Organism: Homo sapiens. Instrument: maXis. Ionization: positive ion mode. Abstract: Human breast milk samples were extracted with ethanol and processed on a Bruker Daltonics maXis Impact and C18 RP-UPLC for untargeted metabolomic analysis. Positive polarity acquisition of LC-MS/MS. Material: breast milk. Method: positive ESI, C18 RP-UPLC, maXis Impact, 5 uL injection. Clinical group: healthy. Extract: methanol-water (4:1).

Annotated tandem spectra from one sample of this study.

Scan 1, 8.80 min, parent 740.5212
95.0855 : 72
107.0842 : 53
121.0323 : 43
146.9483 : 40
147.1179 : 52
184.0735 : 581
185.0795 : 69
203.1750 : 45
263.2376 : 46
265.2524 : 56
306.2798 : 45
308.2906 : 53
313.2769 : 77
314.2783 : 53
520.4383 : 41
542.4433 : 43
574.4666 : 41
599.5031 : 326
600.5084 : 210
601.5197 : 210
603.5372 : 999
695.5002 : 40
The ion is C41H75NO8P+.
Annotated peaks: m/z 95.0855 C7H11+ | m/z 146.9483 C3O5P+ | m/z 147.1179 C11H15+ | m/z 184.0735 C5H15NO4P+ | m/z 263.2376 C18H31O+ | m/z 306.2798 C20H36NO+ | m/z 520.4383 C32H58NO4+ | m/z 574.4666 C39H60NO2+ | m/z 601.5197 C39H69O4+ | m/z 603.5372 C39H71O4+

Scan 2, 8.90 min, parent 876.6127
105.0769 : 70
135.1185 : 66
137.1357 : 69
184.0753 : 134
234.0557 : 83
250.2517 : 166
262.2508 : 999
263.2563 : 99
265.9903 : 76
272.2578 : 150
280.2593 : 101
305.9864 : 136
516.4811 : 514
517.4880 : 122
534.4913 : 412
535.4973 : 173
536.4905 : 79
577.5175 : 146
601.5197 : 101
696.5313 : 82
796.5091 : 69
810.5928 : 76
Unknown.

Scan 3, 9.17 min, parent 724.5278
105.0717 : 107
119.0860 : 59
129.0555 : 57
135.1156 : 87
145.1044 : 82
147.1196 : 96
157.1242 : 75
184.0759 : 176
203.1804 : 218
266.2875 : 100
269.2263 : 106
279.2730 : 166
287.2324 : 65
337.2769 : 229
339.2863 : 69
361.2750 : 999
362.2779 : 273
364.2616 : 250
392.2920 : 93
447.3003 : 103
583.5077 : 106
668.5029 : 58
The ion is C41H75NO7P+. Likely class: Glycerophospholipids.
Annotated peaks: m/z 119.0860 C9H11+ | m/z 129.0555 C6H9O3+ | m/z 184.0759 C12H10NO+ | m/z 203.1804 C15H23+ | m/z 361.2750 C23H37O3+ | m/z 364.2616 C18H39NO4P+ | m/z 668.5029 C38H71NO6P+

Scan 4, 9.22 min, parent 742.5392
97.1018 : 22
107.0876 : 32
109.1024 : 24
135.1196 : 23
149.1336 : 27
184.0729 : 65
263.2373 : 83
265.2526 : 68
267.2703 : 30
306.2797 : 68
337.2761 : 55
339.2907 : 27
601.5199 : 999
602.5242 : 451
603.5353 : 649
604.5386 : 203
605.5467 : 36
The ion is C41H77NO8P+. Likely class: Glycerophospholipids.
Annotated peaks: m/z 263.2373 C18H31O+ | m/z 265.2526 C18H33O+ | m/z 306.2797 C20H36NO+ | m/z 337.2761 C21H37O3+ | m/z 601.5199 C39H69O4+ | m/z 603.5353 C39H71O4+

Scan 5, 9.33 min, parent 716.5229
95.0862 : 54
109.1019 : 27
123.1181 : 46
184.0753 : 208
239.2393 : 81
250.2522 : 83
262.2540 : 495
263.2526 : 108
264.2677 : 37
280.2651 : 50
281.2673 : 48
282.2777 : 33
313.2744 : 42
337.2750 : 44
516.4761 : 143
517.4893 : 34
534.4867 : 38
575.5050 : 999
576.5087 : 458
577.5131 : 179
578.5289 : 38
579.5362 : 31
The ion is C39H75NO8P+.
Annotated peaks: m/z 95.0862 C7H11+ | m/z 123.1181 C9H15+ | m/z 262.2540 C18H32N+ | m/z 280.2651 C18H34NO+ | m/z 313.2744 C19H37O3+ | m/z 337.2750 C21H37O3+ | m/z 575.5050 C37H67O4+

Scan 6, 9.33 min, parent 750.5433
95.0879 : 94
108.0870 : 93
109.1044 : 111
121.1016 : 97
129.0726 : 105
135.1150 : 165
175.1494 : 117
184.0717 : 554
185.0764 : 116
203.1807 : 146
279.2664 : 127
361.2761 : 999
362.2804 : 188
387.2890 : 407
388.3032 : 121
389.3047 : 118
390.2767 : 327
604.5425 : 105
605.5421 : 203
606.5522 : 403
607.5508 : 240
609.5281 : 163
The ion is C43H77NO7P+.
Annotated peaks: m/z 121.1016 C9H13+ | m/z 175.1494 C13H19+ | m/z 203.1807 C15H23+ | m/z 361.2761 C23H37O3+ | m/z 388.3032 C28H38N+ | m/z 390.2767 C24H38O4+• | m/z 604.5425 C39H72O4+• | m/z 609.5281 C41H69O3+

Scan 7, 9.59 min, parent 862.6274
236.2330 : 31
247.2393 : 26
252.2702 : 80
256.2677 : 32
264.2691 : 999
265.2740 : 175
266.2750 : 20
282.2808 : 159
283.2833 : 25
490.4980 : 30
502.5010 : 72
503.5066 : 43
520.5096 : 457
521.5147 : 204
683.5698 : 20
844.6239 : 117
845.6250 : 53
C46H87NO13, seen as [M+H]+: Hex2Cer 18:1;O2/16:0. Double-bond positions are not determined.
Annotated peaks: m/z 252.2702 C17H34N+ | m/z 264.2691 C18H34N+ | m/z 282.2808 C18H36NO+ | m/z 502.5010 C34H64NO+ | m/z 520.5096 C34H66NO2+

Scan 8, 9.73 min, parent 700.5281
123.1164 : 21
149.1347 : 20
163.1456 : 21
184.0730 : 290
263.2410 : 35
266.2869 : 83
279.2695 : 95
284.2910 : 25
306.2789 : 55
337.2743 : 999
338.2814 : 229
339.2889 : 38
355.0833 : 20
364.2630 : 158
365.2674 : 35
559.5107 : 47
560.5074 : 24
C39H75NO7P+; most likely C39H74NO7P as [M+H]+. No structure assigned.
Annotated peaks: m/z 184.0730 C9H12O4+• | m/z 279.2695 C19H35O+ | m/z 337.2743 C21H37O3+ | m/z 364.2630 C18H39NO4P+ | m/z 559.5107 C37H67O3+

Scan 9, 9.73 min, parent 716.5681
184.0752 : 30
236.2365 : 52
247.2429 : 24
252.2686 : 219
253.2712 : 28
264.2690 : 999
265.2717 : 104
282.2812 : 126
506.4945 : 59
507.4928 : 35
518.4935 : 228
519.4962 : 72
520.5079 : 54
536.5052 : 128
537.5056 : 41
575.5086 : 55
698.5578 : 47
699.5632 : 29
[M+H]+ of HexCer 34:1;O3, C40H77NO9; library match, given at the level the spectrum supports.
Annotated peaks: m/z 247.2429 C18H31+ | m/z 252.2686 C17H34N+ | m/z 264.2690 C18H34N+ | m/z 282.2812 C18H36NO+ | m/z 506.4945 C33H64NO2+ | m/z 536.5052 C34H66NO3+ | m/z 698.5578 C40H76NO8+

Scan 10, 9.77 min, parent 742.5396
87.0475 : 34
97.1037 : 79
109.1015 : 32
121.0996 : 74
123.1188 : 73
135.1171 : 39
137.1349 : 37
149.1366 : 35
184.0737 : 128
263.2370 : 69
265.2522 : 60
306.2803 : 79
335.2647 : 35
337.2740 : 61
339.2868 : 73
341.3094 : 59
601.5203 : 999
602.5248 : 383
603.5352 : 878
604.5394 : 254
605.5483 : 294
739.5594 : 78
The ion is C41H77NO8P+.
Annotated peaks: m/z 184.0737 C5H15NO4P+ | m/z 263.2370 C18H31O+ | m/z 306.2803 C20H36NO+ | m/z 337.2740 C21H37O3+ | m/z 601.5203 C39H69O4+ | m/z 603.5352 C39H71O4+

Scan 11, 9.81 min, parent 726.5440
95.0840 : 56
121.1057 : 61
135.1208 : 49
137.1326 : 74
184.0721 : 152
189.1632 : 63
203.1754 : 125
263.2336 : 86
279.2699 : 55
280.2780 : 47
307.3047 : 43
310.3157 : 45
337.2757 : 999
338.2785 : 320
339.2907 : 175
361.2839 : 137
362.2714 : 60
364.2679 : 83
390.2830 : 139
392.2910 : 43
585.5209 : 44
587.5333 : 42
The ion is C41H77NO7P+.
Annotated peaks: m/z 137.1326 C10H17+ | m/z 279.2699 C19H35O+ | m/z 337.2757 C21H37O3+ | m/z 339.2907 C21H39O3+ | m/z 362.2714 C22H36NO3+

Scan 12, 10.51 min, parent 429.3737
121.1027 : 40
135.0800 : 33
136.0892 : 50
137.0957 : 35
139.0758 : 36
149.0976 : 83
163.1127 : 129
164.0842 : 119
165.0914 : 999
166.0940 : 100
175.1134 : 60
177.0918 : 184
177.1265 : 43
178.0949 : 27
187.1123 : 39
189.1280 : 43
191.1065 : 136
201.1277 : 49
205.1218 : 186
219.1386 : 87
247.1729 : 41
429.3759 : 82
The ion is C29H49O2+. Likely class: Prenol lipids.
Candidates for C29H48O2 [M+H]+, with the chance of each: Cc1c(C)c2c(c(C)c1O)CCC(C)(C=CCC(C)CCCC(C)CCCC(C)C)O2: 26% | none of these: 74%
Annotated peaks: m/z 149.0976 C10H13O+ | m/z 163.1127 C11H15O+ | m/z 164.0842 C10H12O2+• | m/z 165.0914 C10H13O2+ | m/z 175.1134 C12H15O+ | m/z 177.0918 C11H13O2+ | m/z 189.1280 C13H17O+ | m/z 191.1065 C12H15O2+ | m/z 201.1277 C14H17O+ | m/z 219.1386 C14H19O2+ | m/z 429.3759 C29H49O2+ precursor

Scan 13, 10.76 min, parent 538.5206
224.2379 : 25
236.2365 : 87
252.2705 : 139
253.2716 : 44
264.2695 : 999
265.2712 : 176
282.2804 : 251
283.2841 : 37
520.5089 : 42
Cer 18:1;O2/16:0, C34H67NO3, [M+H]+; ceramide by its class-specific fragments.
Annotated peaks: m/z 252.2705 C17H34N+ | m/z 264.2695 C18H34N+ | m/z 282.2804 C18H36NO+ | m/z 520.5089 C34H66NO2+
